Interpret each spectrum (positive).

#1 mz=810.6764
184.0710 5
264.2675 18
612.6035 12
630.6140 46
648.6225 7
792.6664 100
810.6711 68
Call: Fragments: 792.6664 C48H90NO7+, 630.6140 C42H80NO2+, 264.2675 C18H34N+. C48H91NO8, [M+H]+: HexCer 18:1;O2/24:1 or an isomer (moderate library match). Retention time: 7.9 min.

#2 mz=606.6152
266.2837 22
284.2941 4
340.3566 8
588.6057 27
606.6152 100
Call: Main product ions: 588.6057 C40H78NO+, 340.3566 C22H46NO+, 284.2941 C18H38NO+, 266.2837 C18H36N+. The ion is C40H80NO2+. Class: Sphingolipids. Retention time: 8.5 min.

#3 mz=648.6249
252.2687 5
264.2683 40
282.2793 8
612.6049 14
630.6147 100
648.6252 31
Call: Assigned ions: 630.6147 C42H80NO2+, 612.6049 C42H78NO+, 282.2793 C18H36NO+, 264.2683 C18H34N+, 252.2687 C17H34N+. Head-group and chain ions give ceramide: Cer 18:1;O2/24:1, C42H81NO3, [M+H]+. Retention time: 8.4 min.

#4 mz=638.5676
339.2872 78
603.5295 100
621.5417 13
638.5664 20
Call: Main product ions: 621.5417 C39H73O5+, 339.2872 C21H39O3+. DG 18:1_18:1, C39H72O5, [M+NH4]+; diacylglycerol by its class-specific fragments. Retention time: 8.0 min.

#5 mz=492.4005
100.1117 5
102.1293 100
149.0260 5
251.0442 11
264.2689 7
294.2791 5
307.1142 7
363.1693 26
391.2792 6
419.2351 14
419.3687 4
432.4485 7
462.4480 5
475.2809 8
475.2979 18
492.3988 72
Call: No annotation. Retention time: 8.3 min.

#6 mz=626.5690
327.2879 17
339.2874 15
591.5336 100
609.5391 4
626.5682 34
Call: Main product ions: 591.5336 C38H71O4+, 339.2874 C21H39O3+, 327.2879 C20H39O3+. Ion C38H76NO5+, likely [M+NH4]+ of C38H72O5; structure open. Retention time: 8.1 min.

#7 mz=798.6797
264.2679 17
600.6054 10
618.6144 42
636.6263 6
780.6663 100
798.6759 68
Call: Peaks explained: 780.6663 C47H90NO7+, 618.6144 C41H80NO2+. Ion C47H92NO8+, likely [M+H]+ of C47H91NO8; structure open. Retention time: 8.1 min.

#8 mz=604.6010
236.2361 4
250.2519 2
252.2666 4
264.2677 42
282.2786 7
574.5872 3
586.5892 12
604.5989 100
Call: Fragment formulas: 586.5892 C40H76NO+, 282.2786 C18H36NO+, 264.2677 C18H34N+. The ion is C40H78NO2+. Class: Sphingolipids. Retention time: 8.4 min.

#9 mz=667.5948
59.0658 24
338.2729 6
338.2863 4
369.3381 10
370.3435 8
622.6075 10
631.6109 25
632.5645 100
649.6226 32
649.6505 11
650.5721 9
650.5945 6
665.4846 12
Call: No annotation. Retention time: 8.3 min.

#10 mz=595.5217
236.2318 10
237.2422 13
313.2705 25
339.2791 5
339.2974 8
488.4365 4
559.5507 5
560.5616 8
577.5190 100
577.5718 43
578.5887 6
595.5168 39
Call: Ion C37H71O5+, likely [M+H]+ of C37H70O5; structure open. Class: Glycerolipids. Retention time: 8.0 min.

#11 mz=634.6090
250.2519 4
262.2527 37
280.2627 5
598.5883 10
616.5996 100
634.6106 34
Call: Fragments: 616.5996 C41H78NO2+, 598.5883 C41H76NO+, 280.2627 C18H34NO+, 262.2527 C18H32N+, 250.2519 C17H32N+. The ion is C41H80NO3+. Retention time: 8.3 min.

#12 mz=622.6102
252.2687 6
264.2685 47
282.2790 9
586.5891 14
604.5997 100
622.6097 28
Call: Fragments: 604.5997 C40H78NO2+, 586.5891 C40H76NO+, 282.2790 C18H36NO+, 264.2685 C18H34N+. Fragments are those of a ceramide. Mass fits Cer 18:1;O2/22:0, C40H79NO3, as [M+H]+. Retention time: 8.4 min.

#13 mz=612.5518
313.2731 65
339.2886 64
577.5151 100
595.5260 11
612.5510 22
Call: Assigned ions: 595.5260 C37H71O5+, 577.5151 C37H69O4+, 339.2886 C21H39O3+, 313.2731 C19H37O3+. [M+NH4]+ of DG 16:0_18:1, C37H70O5 (rule-based lipid annotation). Double-bond positions are not determined. Retention time: 7.9 min.

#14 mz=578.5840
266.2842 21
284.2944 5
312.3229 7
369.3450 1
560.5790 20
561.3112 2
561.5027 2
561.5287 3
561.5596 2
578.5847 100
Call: Main product ions: 560.5790 C38H74NO+, 284.2944 C18H38NO+, 266.2842 C18H36N+. The ion is C38H76NO2+. Retention time: 8.1 min.
Candidates for C38H75NO2 [M+H]+, with the chance of each: N-[(E,2S,3R)-3-hydroxyoctadec-4-en-2-yl]icosanamide, CCCCCCCCCCCCCC=CC(O)C(C)NC(=O)CCCCCCCCCCCCCCCCCCC: 30%; N-[(E,2R)-1-hydroxyoctadec-4-en-2-yl]icosanamide, CCCCCCCCCCCCCC=CCC(CO)NC(=O)CCCCCCCCCCCCCCCCCCC: 5%; none of these: 65%

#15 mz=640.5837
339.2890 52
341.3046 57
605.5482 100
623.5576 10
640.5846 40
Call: Fragment formulas: 623.5576 C39H75O5+, 605.5482 C39H73O4+, 341.3046 C21H41O3+, 339.2890 C21H39O3+. DG 18:0_18:1, C39H74O5, [M+NH4]+; diacylglycerol by its class-specific fragments. Retention time: 8.4 min.

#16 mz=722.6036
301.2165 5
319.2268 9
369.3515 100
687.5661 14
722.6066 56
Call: Assigned ions: 369.3515 C27H45+, 319.2268 C20H31O3+, 301.2165 C20H29O2+. Lipid CE 20:4;O2 (C47H76O4, [M+NH4]+); chains and positions are not fixed. Retention time: 8.5 min.

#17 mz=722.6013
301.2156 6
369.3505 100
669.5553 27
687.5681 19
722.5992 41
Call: Assigned ions: 687.5681 C47H75O3+, 369.3505 C27H45+, 301.2156 C20H29O2+. Lipid CE 20:4;O2 (C47H76O4, [M+NH4]+); chains and positions are not fixed. Retention time: 7.9 min.

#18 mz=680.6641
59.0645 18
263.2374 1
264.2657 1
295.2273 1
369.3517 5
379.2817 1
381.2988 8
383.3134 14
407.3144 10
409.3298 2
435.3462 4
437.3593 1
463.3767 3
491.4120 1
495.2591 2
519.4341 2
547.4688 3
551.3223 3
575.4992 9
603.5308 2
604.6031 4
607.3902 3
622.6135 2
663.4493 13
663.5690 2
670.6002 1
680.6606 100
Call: No annotation. Retention time: 8.4 min.

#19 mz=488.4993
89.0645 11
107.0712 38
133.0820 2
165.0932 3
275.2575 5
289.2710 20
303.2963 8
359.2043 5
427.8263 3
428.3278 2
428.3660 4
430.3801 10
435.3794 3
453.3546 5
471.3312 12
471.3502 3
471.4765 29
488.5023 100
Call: Not annotated. Retention time: 8.0 min.

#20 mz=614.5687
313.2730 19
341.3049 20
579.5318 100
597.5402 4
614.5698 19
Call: Main product ions: 579.5318 C37H71O4+, 341.3049 C21H41O3+. diacylglycerol; DG 16:0_18:0; C37H72O5; [M+NH4]+. Retention time: 8.3 min.

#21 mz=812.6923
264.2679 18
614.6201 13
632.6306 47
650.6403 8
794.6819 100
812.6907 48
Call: Ion C48H94NO8+, likely [M+H]+ of C48H93NO8; structure open. Class: Sphingolipids. Retention time: 8.3 min.

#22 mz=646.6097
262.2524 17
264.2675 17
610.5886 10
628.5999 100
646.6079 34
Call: Ion C42H80NO3+, likely [M+H]+ of C42H79NO3; structure open. Retention time: 8.1 min.

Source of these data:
This injection: run type: pooled QC
Title: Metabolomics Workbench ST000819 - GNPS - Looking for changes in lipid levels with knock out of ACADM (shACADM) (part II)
Tags: Metabolomics Workbench, ST000819, MS analysis
